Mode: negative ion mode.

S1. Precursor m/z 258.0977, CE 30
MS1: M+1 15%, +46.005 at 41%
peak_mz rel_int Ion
74.025 13 C2H4NO2-
96.960 5
127.004 7 C5H3O4-
130.087 22 C6H12NO2-
152.108 12 C9H14NO-
168.103 6 C9H14NO2-
179.035 100 C9H7O4-
196.097 20 C10H14NO3-
212.092 59 C10H14NO4-
240.087 18 C11H14NO5-
Annotation: Composition C11H16NO6-; not identified further. RT 3.4 min.

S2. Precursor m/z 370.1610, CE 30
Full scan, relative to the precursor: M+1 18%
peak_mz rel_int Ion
102.056 4 C4H8NO2-
128.035 100 C5H6NO3-
140.071 6 C7H10NO2-
146.046 26 C5H8NO4-
197.129 2
223.108 20 C11H15N2O3-
241.119 63 C11H17N2O4-
326.172 18 C15H24N3O5-
370.161 43 C16H24N3O7- precursor
Annotation: Composition C16H24N3O7-; not identified further. Class: Polypeptides. RT 3.4 min.

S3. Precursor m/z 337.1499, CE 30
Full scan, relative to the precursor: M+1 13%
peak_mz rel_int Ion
59.014 41 C2H3O2-
71.014 20 C3H3O2-
89.024 80 C3H5O3-
101.024 37 C4H5O3-
113.024 24 C5H5O3-
119.035 54 C4H7O4-
149.045 6 C5H9O5-
173.082 11 C8H13O4-
179.056 8 C6H11O6-
337.149 100 C14H25O9- precursor
Annotation: Composition C14H25O9-; not identified further. RT 3.4 min.

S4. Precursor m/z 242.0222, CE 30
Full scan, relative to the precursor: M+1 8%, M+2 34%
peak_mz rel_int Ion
124.007 15
162.020 4
162.056 37 C9H8NO2-
206.045 100 C10H8NO4-
Annotation: Composition C10H9ClNO4-; not identified further. RT 3.4 min.

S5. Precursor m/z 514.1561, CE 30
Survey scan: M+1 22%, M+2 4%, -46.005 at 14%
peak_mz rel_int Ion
89.024 10 C3H5O3-
125.025 10 C6H5O3-
130.066 21 C9H8N-
143.035 20 C6H7O4-
149.045 29 C5H9O5-
161.046 16 C6H9O5-
174.056 97 C10H8NO2-
251.077 7 C9H15O8-
293.088 12 C11H17O9-
311.098 100 C11H19O10-
Annotation: Composition C22H28NO13-; not identified further. Class: Indoles and derivatives. RT 3.4 min.

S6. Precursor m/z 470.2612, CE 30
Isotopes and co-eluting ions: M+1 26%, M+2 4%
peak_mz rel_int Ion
73.041 9 C2H5N2O-
128.035 7 C5H6NO3-
139.087 14 C7H11N2O-
171.077 33 C7H11N2O3-
186.125 10 C8H16N3O2-
201.088 18 C8H13N2O4-
224.177 7 C12H22N3O-
408.260 10 C20H34N5O4-
440.250 100 C20H34N5O6-
470.261 64 C21H36N5O7- precursor
Annotation: Likely formula C21H37N5O7 ([M-H]-, ion C21H36N5O7-). RT 3.4 min.

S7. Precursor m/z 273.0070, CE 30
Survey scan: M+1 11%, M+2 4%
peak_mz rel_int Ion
96.960 4 HO4S-
149.060 5 C9H9O2-
178.027 4
193.050 100 C10H9O4-
273.007 5 C10H9O7S- precursor
Annotation: Likely formula C10H10O7S ([M-H]-, ion C10H9O7S-). Class: Cinnamic acids and derivatives. RT 3.4 min.
Chance of each structure for C10H10O7S [M-H]-: ferulic acid 4-sulfate, COc1cc(C=CC(=O)O)ccc1OS(=O)(=O)O 0.48; Isoferulic acid 3-sulfate, COc1ccc(C=CC(=O)O)cc1OS(=O)(=O)O 0.09; something else 0.43

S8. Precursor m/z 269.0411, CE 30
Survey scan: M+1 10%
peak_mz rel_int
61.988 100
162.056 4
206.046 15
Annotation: Composition C10H9N2O7-; not identified further. RT 3.4 min.

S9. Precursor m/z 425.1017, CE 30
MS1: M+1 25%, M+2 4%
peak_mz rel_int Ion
80.965 74 HO3S-
203.058 10 C11H9NO3-•
285.030 9
311.103 10 C17H15N2O4-
313.119 15 C17H17N2O4-
325.119 45 C18H17N2O4-
329.114 31 C17H17N2O5-
343.129 100 C18H19N2O5-
393.075 33 C17H17N2O7S-
425.102 30 C18H21N2O8S- precursor
Annotation: Likely formula C18H22N2O8S ([M-H]-, ion C18H21N2O8S-). RT 3.4 min.

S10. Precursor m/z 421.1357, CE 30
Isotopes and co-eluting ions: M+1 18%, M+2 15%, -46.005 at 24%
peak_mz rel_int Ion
255.088 100 C13H11N4O2-
277.122 5
375.130 3
Annotation: Composition C18H21N4O8-; not identified further. Class: Pteridines and derivatives. RT 3.4 min.

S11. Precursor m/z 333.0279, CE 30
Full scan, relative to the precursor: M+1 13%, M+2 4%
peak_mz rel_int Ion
114.056 2
253.071 100 C12H13O6-
254.075 2
333.027 12 C12H13O9S- precursor
Annotation: Likely formula C12H14O9S ([M-H]-, ion C12H13O9S-). RT 3.4 min.
Chance of each structure for C12H14O9S [M-H]-: O=C(C=Cc1ccc(O)c(O)c1)OCC(CO)OS(=O)(=O)O (in silico) 0.07; O=C(C=Cc1ccc(O)c(O)c1)OCC(O)COS(=O)(=O)O (in silico) 0.05; something else 0.88

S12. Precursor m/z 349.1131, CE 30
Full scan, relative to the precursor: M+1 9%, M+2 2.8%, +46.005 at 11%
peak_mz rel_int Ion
59.014 11 C2H3O2-
75.009 14 C2H3O3-
80.965 9
85.029 12 C4H5O2-
99.009 8 C4H3O3-
99.045 100 C5H7O2-
113.024 40 C5H5O3-
231.051 7 C9H11O7-
249.061 46 C9H13O8-
349.112 54 C14H21O10- precursor
Annotation: Composition C14H21O10-; not identified further. RT 3.4 min.

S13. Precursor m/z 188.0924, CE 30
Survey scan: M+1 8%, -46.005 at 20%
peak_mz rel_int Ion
43.019 3 C2H3O-
100.077 5 C5H10NO-
100.953 2
116.072 10 C5H10NO2-
126.091 2
141.868 15
142.123 2
144.103 22 C7H14NO2-
159.879 7
188.092 100 C8H14NO4- precursor
Annotation: Composition C8H14NO4-; not identified further. RT 3.4 min.

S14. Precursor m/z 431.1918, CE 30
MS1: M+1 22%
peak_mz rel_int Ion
59.014 38 C2H3O2-
71.014 29 C3H3O2-
89.024 100 C3H5O3-
101.024 25 C4H5O3-
113.024 28 C5H5O3-
119.035 54 C4H7O4-
161.045 12 C6H9O5-
179.056 43 C6H11O6-
223.061 11 C11H11O5-
269.045 39
Annotation: Composition C20H31O10-; not identified further. RT 3.5 min.
Chance of each structure for C19H30O8 [M+HCOO]-: CC(=O)C=CC12OC1(C)CC(OC1OC(CO)C(O)C(O)C1O)CC2(C)C 0.06; Citroside A, CC(=O)C=C=C1C(C)(C)CC(O)CC1(C)OC1OC(CO)C(O)C(O)C1O 0.06; something else 0.88

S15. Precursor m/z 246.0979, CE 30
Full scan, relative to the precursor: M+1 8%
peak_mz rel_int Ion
79.957 7
109.017 14 C5H3NO2-•
130.087 42 C6H12NO2-
140.108 10 C8H14NO-
165.055 10 C9H9O3-
166.059 36
166.087 26 C9H12NO2-
184.097 12 C9H14NO3-
210.077 100 C10H12NO4-
228.087 20 C10H14NO5-
Annotation: Likely formula C10H17NO6 ([M-H]-, ion C10H16NO6-). RT 3.4 min.
Chance of each structure for C10H17NO6 [M-H]-: CCC(C)C(NC(=O)CC(O)C(=O)O)C(=O)O 0.23; CCC(C)C(NC(=O)C(O)CC(=O)O)C(=O)O (in silico) 0.05; something else 0.72

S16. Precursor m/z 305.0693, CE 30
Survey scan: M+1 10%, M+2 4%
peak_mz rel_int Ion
59.014 4 C2H3O2-
80.965 2 HO3S-
96.960 42 HO4S-
225.113 30 C12H17O4-
245.140 1
305.069 100 C12H17O7S- precursor
Annotation: Likely formula C12H18O7S ([M-H]-, ion C12H17O7S-). RT 3.4 min.
Chance of each structure for C12H18O7S [M-H]-: Sulfo jasmonate, O=C(O)CC1CCC(=O)C1CC=CCCOS(=O)(=O)O 0.30; CC(C=CCC1C(=O)CCC1CC(=O)O)OS(=O)(=O)O 0.07; something else 0.63

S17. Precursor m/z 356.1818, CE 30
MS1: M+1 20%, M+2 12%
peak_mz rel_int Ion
114.056 40 C5H8NO2-
128.035 36 C5H6NO3-
128.072 45 C6H10NO2-
145.061 19 C5H9N2O3-
197.129 43 C10H17N2O2-
223.109 100 C11H15N2O3-
227.140 51 C11H19N2O3-
241.119 73 C11H17N2O4-
312.193 24 C15H26N3O4-
356.182 79 C16H26N3O6- precursor
Annotation: Likely formula C16H27N3O6 ([M-H]-, ion C16H26N3O6-). RT 3.4 min.
Chance of each structure for C16H27N3O6 [M-H]-: Glu-Leu-Pro, CC(C)CC(NC(=O)C(N)CCC(=O)O)C(=O)N1CCCC1C(=O)O 0.09; Glu-Ile-Pro, CCC(C)C(NC(=O)C(N)CCC(=O)O)C(=O)N1CCCC1C(=O)O 0.06; something else 0.85

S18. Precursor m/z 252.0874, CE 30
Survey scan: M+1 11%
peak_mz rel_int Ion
74.025 100 C2H4NO2-
135.045 2
153.092 4
177.055 6 C10H9O3-
193.074 14 C10H11NO3-•
208.097 6 C11H14NO3-
252.087 32 C12H14NO5- precursor
Annotation: Likely formula C12H15NO5 ([M-H]-, ion C12H14NO5-). RT 3.4 min.
Chance of each structure for C12H15NO5 [M-H]-: 2-[3-(3-hydroxy-4-methoxyphenyl)propanoylamino]acetic acid, COc1ccc(CCC(=O)NCC(=O)O)cc1O (in silico) 0.07; 2-[3-(4-hydroxy-3-methoxyphenyl)propanoylamino]acetic acid, COc1cc(CCC(=O)NCC(=O)O)ccc1O (in silico) 0.04; something else 0.89

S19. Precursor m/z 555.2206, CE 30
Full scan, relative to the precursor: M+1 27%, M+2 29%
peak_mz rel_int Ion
161.045 9 C6H9O5-
207.139 10 C13H19O2-
211.108 7
387.201 6 C19H31O8-
422.240 6
466.229 21
467.233 14
510.256 9
511.260 9
519.243 100 C24H39O12-
Annotation: Likely formula C24H40O12 ([M+Cl]-, ion C24H40ClO12-). Another ion of the same compound would help confirm this. RT 3.4 min.

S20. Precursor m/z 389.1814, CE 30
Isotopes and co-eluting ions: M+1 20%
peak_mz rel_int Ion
59.014 18 C2H3O2-
71.014 9 C3H3O2-
89.024 26 C3H5O3-
101.024 16 C4H5O3-
113.024 9 C5H5O3-
119.035 21 C4H7O4-
147.118 4
209.118 43 C12H17O3-
371.136 5
389.181 100 C18H29O9- precursor
Annotation: Level 3: related to the [M-H]- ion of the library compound, CC(C)=CCc1cc(OC2OC(CO)C(O)C(O)C2O)cc(CC=C(C)C)c1C(O)C(=O)O, with -C6H4 (-76.0313 Da). Formula C18H30O9, [M-H]-. The link is tentative. RT 3.4 min.

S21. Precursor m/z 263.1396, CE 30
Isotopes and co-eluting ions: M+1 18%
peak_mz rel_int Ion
79.957 3
80.965 5
91.055 7 C7H7- from *Cc1ccccc1
115.087 68 C5H11N2O- from *NC(=O)C(N)C(C)C
147.045 21 C9H7O2- from *C(Cc1ccccc1)C(=O)O
164.071 12 C9H10NO2- from *NC(Cc1ccccc1)C(=O)O
189.054 2
219.149 11 C13H19N2O-
263.140 100 C14H19N2O3- precursor
Annotation: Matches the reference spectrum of Valylphenylalanine. Formula C14H20N2O3, ion [M-H]-, structure CC(C)C(N)C(=O)NC(Cc1ccccc1)C(=O)O. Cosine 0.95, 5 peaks. RT 3.4 min.

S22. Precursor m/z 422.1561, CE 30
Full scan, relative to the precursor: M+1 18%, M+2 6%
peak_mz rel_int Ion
127.051 10 C5H7N2O2-
128.035 100 C5H6NO3-
164.071 19 C9H10NO2-
239.067 4
257.093 5 C14H13N2O3-
275.103 43 C14H15N2O4-
293.114 13 C14H17N2O5-
386.135 5 C19H20N3O6-
404.146 4
422.155 6 C19H24N3O8- precursor
Annotation: Likely formula C19H25N3O8 ([M-H]-, ion C19H24N3O8-). RT 3.4 min.
Chance of each structure for C19H25N3O8 [M-H]-: Glu-Glu-Phe, NC(CCC(=O)O)C(=O)NC(CCC(=O)O)C(=O)NC(Cc1ccccc1)C(=O)O 0.23; NC(CCC(=O)NC(CCC(=O)O)C(=O)NC(Cc1ccccc1)C(=O)O)C(=O)O (in silico) 0.06; something else 0.71

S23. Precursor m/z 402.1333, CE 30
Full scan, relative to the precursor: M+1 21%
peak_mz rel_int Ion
114.056 8 C5H8NO2-
120.012 2
141.066 4
189.070 100
287.070 4
Annotation: Likely formula C16H25N3O7S ([M-H]-, ion C16H24N3O7S-). Class: Carboxylic acids and derivatives. RT 3.4 min.
Chance of each structure for C16H25N3O7S [M-H]-: CSCCC(NC(C)=O)C(=O)NC(CC(=O)O)C(=O)N1CCCC1C(=O)O (in silico) 0.23; something else 0.77

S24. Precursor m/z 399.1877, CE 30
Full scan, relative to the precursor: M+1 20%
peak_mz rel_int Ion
96.009 14 C4H2NO2-
113.036 14 C4H5N2O2-
114.056 76 C5H8NO2-
131.046 34 C4H7N2O3-
227.140 18 C11H19N2O3-
284.162 23 C13H22N3O4-
319.131 15
320.162 25 C16H22N3O4-
364.150 100 C17H22N3O6-
381.177 49 C17H25N4O6-
Annotation: Likely formula C17H28N4O7 ([M-H]-, ion C17H27N4O7-). Class: Polypeptides. RT 3.4 min.
Chance of each structure for C17H28N4O7 [M-H]-: CCC(C)C(NC(=O)CNC(=O)C(N)CC(=O)O)C(=O)N1CCCC1C(=O)O (in silico) 0.09; CC(C)CC(NC(=O)CNC(=O)C(N)CC(=O)O)C(=O)N1CCCC1C(=O)O (in silico) 0.07; something else 0.84

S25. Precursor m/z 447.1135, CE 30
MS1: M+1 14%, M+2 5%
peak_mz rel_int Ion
85.030 6 C4H5O2-
113.024 12 C5H5O3-
183.030 9 C8H7O5-
197.045 53 C9H9O5-
249.061 46 C9H13O8-
267.071 15 C9H15O9-
271.082 6 C12H15O7-
285.040 100 C15H9O6-
429.102 7 C18H21O12-
447.110 18 C18H23O13- precursor
Annotation: Composition C18H23O13-; not identified further. RT 3.3 min.

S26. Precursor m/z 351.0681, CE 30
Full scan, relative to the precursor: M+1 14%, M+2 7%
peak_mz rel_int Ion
86.025 22 C3H4NO2-
92.984 53
126.056 16 C6H8NO2-
128.035 29 C5H6NO3-
153.067 14 C7H9N2O2-
170.046 24 C7H8NO4-
171.077 13 C7H11N2O3-
180.015 13 C5H10NO2S2-
213.088 100 C9H13N2O4-
257.077 6
Annotation: Likely formula C12H20N2O6S2 ([M-H]-, ion C12H19N2O6S2-). RT 3.5 min.

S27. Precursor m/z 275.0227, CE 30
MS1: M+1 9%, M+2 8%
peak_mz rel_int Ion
59.014 3 C2H3O2- acetate or sugar cross-ring ion
79.957 26
80.965 8 HO3S-
195.032 3
195.066 100 C10H11O4- from *Oc1ccc(CCC(=O)O)cc1OC
195.089 3
215.085 3
275.023 82 C10H11O7S- precursor
Annotation: C10H12O7S, seen as [M-H]-. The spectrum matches Dihydro-ferulic acid sulfate, COc1cc(CCC(=O)O)ccc1OS(=O)(=O)O (MSI level 2). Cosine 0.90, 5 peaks. RT 3.4 min.

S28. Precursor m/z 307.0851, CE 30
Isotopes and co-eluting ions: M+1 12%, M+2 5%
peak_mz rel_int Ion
80.965 1
96.960 34 HO4S-
227.128 13 C12H19O4-
307.085 100 C12H19O7S- precursor
Annotation: Likely formula C12H20O7S ([M-H]-, ion C12H19O7S-). RT 3.3 min.

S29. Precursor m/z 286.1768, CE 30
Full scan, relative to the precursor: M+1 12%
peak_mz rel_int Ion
73.041 4 C2H5N2O-
80.965 2
116.071 76 C5H10NO2-
130.087 3
143.119 4 C7H15N2O-
169.098 27 C8H13N2O2-
185.166 16 C10H21N2O-
229.155 3 C11H21N2O3-
242.187 38 C12H24N3O2-
286.176 100 C13H24N3O4- precursor
Annotation: Composition C13H24N3O4-; not identified further. RT 3.4 min.

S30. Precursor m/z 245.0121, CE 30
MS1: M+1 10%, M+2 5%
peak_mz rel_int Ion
79.957 5
121.066 8 C8H9O-
130.087 2
163.040 2
165.055 61 C9H9O3-
200.185 2
210.077 2
245.012 100 C9H9O6S- precursor
Annotation: Likely formula C9H10O6S ([M-H]-, ion C9H9O6S-). RT 3.4 min.
Chance of each structure for C9H10O6S [M-H]-: 2-[4-(sulfooxy)phenyl]propanoic acid, CC(C(=O)O)c1ccc(OS(=O)(=O)O)cc1 0.13; 3-[4-(sulfooxy)phenyl]propanoic acid, O=C(O)CCc1ccc(OS(=O)(=O)O)cc1 0.12; 3-(3-Hydroxyphenyl)propionic acid sulfate, O=C(O)CCc1cccc(OS(=O)(=O)O)c1 0.11; something else 0.64

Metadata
Sample origin: Mus musculus
Acquired on: Thermo Orbitrap Exploris 120
Preparation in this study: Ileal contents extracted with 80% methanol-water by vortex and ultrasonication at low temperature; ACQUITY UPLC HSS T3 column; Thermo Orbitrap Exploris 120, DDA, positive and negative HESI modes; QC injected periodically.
Material: ileal contents
Time: 8 weeks
Dose: 24 mg/kg
Treatment: sodium fluoride (gavage)
Extract: 80% methanol-water
Strain: C57BL/6J
Study: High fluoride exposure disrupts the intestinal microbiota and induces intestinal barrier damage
